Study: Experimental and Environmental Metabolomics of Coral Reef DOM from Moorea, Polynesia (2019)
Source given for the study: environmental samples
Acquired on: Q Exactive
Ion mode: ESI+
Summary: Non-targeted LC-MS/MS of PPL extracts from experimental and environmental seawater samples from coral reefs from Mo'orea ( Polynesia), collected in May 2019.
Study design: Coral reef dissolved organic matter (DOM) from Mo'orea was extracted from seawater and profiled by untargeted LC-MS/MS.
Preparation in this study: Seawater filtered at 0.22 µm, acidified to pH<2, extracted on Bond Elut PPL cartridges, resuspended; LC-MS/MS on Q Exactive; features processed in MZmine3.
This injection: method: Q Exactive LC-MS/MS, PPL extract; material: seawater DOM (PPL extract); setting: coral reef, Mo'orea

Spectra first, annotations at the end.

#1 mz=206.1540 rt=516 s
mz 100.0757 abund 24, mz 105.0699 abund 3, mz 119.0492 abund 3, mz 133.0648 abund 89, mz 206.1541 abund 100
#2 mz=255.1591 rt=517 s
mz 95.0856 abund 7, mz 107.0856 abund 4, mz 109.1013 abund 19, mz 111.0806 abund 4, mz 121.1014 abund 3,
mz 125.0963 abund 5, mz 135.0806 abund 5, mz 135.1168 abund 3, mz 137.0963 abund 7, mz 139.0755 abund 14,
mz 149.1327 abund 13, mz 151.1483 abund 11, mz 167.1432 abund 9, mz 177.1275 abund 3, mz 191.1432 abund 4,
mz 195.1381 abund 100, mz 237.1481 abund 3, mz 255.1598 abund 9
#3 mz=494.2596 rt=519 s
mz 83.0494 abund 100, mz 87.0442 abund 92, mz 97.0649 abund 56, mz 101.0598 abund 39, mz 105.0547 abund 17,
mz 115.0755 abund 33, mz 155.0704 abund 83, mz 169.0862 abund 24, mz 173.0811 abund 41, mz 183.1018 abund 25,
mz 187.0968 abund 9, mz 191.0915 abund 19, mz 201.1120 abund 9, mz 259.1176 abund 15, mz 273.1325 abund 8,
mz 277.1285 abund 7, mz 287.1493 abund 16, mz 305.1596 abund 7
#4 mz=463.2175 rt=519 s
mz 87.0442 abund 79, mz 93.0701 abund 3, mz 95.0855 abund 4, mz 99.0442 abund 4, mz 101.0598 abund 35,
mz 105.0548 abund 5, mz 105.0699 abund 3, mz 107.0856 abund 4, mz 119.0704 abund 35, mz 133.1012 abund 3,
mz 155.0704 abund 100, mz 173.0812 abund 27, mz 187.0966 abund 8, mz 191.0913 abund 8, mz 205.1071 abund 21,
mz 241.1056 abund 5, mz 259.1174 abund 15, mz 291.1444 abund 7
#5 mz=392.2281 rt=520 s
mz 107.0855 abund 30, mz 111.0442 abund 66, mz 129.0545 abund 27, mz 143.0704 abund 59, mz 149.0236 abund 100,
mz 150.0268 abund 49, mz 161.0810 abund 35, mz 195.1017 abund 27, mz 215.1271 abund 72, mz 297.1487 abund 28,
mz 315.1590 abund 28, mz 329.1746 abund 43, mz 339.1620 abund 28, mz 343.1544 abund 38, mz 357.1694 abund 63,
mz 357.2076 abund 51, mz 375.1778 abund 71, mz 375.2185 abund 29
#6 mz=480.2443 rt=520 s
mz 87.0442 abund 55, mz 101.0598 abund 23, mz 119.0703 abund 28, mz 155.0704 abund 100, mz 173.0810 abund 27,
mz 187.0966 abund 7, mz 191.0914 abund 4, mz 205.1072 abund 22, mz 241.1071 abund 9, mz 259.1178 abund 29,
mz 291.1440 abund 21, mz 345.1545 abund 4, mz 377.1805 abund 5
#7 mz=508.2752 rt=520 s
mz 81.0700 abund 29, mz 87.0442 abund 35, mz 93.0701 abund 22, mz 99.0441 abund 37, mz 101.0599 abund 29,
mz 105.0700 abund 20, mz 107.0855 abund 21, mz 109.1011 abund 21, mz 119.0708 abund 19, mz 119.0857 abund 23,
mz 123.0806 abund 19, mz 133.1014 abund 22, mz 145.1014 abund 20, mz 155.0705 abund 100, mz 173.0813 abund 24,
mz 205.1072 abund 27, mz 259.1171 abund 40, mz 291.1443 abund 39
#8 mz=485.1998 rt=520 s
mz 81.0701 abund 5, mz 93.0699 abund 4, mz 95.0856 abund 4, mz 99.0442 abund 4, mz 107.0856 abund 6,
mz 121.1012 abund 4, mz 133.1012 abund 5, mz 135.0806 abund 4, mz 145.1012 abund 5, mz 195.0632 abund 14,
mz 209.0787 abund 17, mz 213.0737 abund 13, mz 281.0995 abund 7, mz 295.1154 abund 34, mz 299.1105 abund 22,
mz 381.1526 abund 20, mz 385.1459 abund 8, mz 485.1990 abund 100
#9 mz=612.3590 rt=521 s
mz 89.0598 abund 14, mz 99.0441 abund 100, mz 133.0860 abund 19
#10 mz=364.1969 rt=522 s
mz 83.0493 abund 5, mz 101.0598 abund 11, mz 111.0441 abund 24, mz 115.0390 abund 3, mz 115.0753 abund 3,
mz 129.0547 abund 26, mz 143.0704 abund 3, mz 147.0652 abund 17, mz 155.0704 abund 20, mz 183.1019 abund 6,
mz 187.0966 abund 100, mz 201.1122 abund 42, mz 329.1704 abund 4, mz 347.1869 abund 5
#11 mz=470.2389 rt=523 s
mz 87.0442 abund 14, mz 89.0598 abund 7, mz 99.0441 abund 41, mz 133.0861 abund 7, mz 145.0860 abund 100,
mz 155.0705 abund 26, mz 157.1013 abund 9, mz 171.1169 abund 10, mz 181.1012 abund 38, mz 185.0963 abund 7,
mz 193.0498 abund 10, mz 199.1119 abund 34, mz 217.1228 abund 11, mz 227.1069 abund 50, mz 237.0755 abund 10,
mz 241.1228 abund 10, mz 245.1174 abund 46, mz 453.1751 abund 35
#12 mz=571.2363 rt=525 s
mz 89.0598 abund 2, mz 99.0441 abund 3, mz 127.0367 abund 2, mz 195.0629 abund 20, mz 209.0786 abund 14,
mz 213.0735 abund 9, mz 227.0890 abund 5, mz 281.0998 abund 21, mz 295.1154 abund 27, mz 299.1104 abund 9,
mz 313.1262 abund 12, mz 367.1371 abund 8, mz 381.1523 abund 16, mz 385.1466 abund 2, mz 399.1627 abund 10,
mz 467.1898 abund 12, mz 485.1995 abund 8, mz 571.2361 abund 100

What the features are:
1 (206.1540): Likely formula C13H19NO ([M+H]+, ion C13H20NO+). Class: Benzene and substituted derivatives.
Peak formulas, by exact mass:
- 100.0757 C5H10NO+ (loss of C8H10)
- 133.0648 C9H9O+ (loss of C4H11N)
- 206.1541 precursor
2 (255.1591): Ion formula C14H23O4+; adduct and structure open. Confidence 0.99.
Peak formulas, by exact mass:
- 95.0856 C7H11+ (loss of C7H12O4)
- 107.0856 C8H11+ (loss of C6H12O4)
- 109.1013 C8H13+ (loss of C6H10O4)
- 125.0963 C8H13O+ (loss of C6H10O3)
- 135.0806 C9H11O+ (loss of C5H12O3)
- 137.0963 C9H13O+ (loss of C5H10O3)
- 139.0755 C8H11O2+ (loss of C6H12O2)
- 149.1327 C11H17+ (loss of C3H6O4)
- 151.1483 C11H19+ (loss of C3H4O4)
- 167.1432 C11H19O+ (loss of C3H4O3)
- 191.1432 C13H19O+ (loss of CH2O2 + H2O)
- 195.1381 C12H19O2+ (loss of C2H4O2)
- 255.1598 precursor
3 (494.2596): Likely formula C22H36O11 ([M+NH4]+, ion C22H40NO11+). Class: Carboxylic acids and derivatives.
Peak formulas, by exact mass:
- 83.0494 C5H7O+
- 87.0442 C4H7O2+
- 97.0649 C6H9O+
- 101.0598 C5H9O2+
- 105.0547 C4H9O3+
- 115.0755 C6H11O2+
- 155.0704 C8H11O3+
- 169.0862 C9H13O3+
- 173.0811 C8H13O4+
- 183.1018 C10H15O3+
- 187.0968 C9H15O4+
- 191.0915 C8H15O5+
- 201.1120 C10H17O4+
- 259.1176 C12H19O6+
- 273.1325 C13H21O6+
- 277.1285 C12H21O7+
- 287.1493 C14H23O6+
- 305.1596 C14H25O7+ (loss of C8H15NO4)
4 (463.2175): Likely formula C21H34O11 ([M+H]+, ion C21H35O11+). Confidence 0.94.
Peak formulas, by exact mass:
- 87.0442 C4H7O2+
- 101.0598 C5H9O2+
- 105.0548 C4H9O3+
- 107.0856 C8H11+
- 119.0704 C5H11O3+
- 155.0704 C8H11O3+
- 173.0812 C8H13O4+
- 187.0966 C9H15O4+
- 191.0913 C8H15O5+
- 205.1071 C9H17O5+
- 259.1174 C12H19O6+
- 291.1444 C13H23O7+ (loss of C8H12O4)
5 (392.2281): Likely formula C18H30O8 ([M+NH4]+, ion C18H34NO8+). Confidence 0.97.
Peak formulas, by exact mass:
- 107.0855 C8H11+
- 111.0442 C6H7O2+
- 129.0545 C6H9O3+
- 143.0704 C7H11O3+
- 149.0236 C8H5O3+
- 161.0810 C7H13O4+
- 195.1017 C11H15O3+ (loss of C7H19NO5)
- 215.1271 C11H19O4+ (loss of C7H15NO4)
6 (480.2443): Likely formula C21H34O11 ([M+NH4]+, ion C21H38NO11+). Class: Carboxylic acids and derivatives.
Possible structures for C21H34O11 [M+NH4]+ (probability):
- COC(=O)CC(C)OC(=O)CC(C)OC(=O)CC(C)OC(=O)CC(C)OC(=O)CC(C)O (in silico), p=0.18
- none of these, p=0.82
Peak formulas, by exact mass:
- 87.0442 C4H7O2+
- 101.0598 C5H9O2+
- 119.0703 C5H11O3+
- 155.0704 C8H11O3+
- 173.0810 C8H13O4+
- 187.0966 C9H15O4+
- 205.1072 C9H17O5+
- 241.1071 C12H17O5+
- 259.1178 C12H19O6+
- 291.1440 C13H23O7+ (loss of C8H15NO4)
- 377.1805 C17H29O9+ (loss of C4H9NO2)
7 (508.2752): Tentative composition C23H42NO11+. Confidence 0.51.
Peak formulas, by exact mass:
- 81.0700 C6H9+
- 87.0442 C4H7O2+
- 93.0701 C7H9+
- 99.0441 C5H7O2+
- 101.0599 C5H9O2+
- 105.0700 C8H9+
- 107.0855 C8H11+
- 109.1011 C8H13+
- 119.0708 C5H11O3+
- 119.0857 C9H11+
- 123.0806 C8H11O+
- 133.1014 C10H13+
- 145.1014 C11H13+
- 155.0705 C8H11O3+
- 173.0813 C8H13O4+
- 205.1072 C9H17O5+
- 259.1171 C12H19O6+
- 291.1443 C13H23O7+
8 (485.1998): Likely formula C21H34O11 ([M+Na]+, ion C21H34NaO11+). Class: Carboxylic acids and derivatives.
Peak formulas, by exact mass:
- 81.0701 C6H9+
- 93.0699 C7H9+
- 95.0856 C7H11+
- 99.0442 C5H7O2+
- 107.0856 C8H11+
- 121.1012 C9H13+
- 133.1012 C10H13+
- 135.0806 C9H11O+
- 145.1012 C11H13+
- 195.0632 C8H12NaO4+
- 209.0787 C9H14NaO4+
- 213.0737 C8H14NaO5+
- 281.0995 C12H18NaO6+
- 295.1154 C13H20NaO6+ (loss of C8H14O5)
- 299.1105 C12H20NaO7+ (loss of C9H14O4)
- 381.1526 C17H26NaO8+ (loss of C4H8O3)
- 485.1990 precursor
9 (612.3590): Likely formula C28H50O13 ([M+NH4]+, ion C28H54NO13+). Class: Carboxylic acids and derivatives.
Peak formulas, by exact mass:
- 89.0598 C4H9O2+
- 99.0441 C5H7O2+
- 133.0860 C6H13O3+
10 (364.1969): Likely formula C16H26O8 ([M+NH4]+, ion C16H30NO8+). Class: Carboxylic acids and derivatives.
Peak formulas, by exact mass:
- 83.0493 C5H7O+
- 101.0598 C5H9O2+
- 111.0441 C6H7O2+
- 129.0547 C6H9O3+
- 147.0652 C6H11O4+
- 155.0704 C8H11O3+
- 183.1019 C10H15O3+ (loss of C6H15NO5)
- 187.0966 C9H15O4+ (loss of C7H15NO4)
- 201.1122 C10H17O4+ (loss of C6H13NO4)
11 (470.2389): Ion formula C23H36NO9+; adduct and structure open. Class: Prenol lipids. Confidence 1.00.
Peak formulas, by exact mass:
- 87.0442 C4H7O2+
- 89.0598 C4H9O2+
- 99.0441 C5H7O2+
- 133.0861 C6H13O3+
- 145.0860 C7H13O3+
- 155.0705 C8H11O3+
- 157.1013 C12H13+
- 171.1169 C13H15+
- 181.1012 C14H13+
- 185.0963 C13H13O+
- 193.0498 C10H9O4+
- 199.1119 C14H15O+
- 217.1228 C14H17O2+
- 227.1069 C15H15O2+
- 237.0755 C12H13O5+
- 241.1228 C16H17O2+
- 245.1174 C15H17O3+
12 (571.2363): Likely formula C25H40O13 ([M+Na]+, ion C25H40NaO13+). Class: Carboxylic acids and derivatives. Confidence 0.99.
Possible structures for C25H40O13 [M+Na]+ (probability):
- COC(=O)CC(C)OC(=O)CC(C)OC(=O)CC(C)OC(=O)CC(C)OC(=O)CC(C)OC(=O)CC(C)O (in silico), p=0.08
- CCC(O)C(=O)OC(CC)C(=O)OC(CC)C(=O)OC(CC)C(=O)OC(CC)C(=O)OC(CC)C(=O)OC, p=0.05
- none of these, p=0.87
Peak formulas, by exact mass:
- 89.0598 C4H9O2+
- 99.0441 C5H7O2+
- 127.0367 C4H8NaO3+
- 195.0629 C8H12NaO4+
- 209.0786 C9H14NaO4+
- 213.0735 C8H14NaO5+
- 227.0890 C9H16NaO5+
- 281.0998 C12H18NaO6+
- 295.1154 C13H20NaO6+
- 299.1104 C12H20NaO7+
- 313.1262 C13H22NaO7+
- 367.1371 C16H24NaO8+
- 381.1523 C17H26NaO8+ (loss of C8H14O5)
- 385.1466 C16H26NaO9+ (loss of C9H14O4)
- 399.1627 C17H28NaO9+ (loss of C8H12O4)
- 467.1898 C21H32NaO10+ (loss of C4H8O3)
- 485.1995 C21H34NaO11+ (loss of C4H6O2)
- 571.2361 precursor
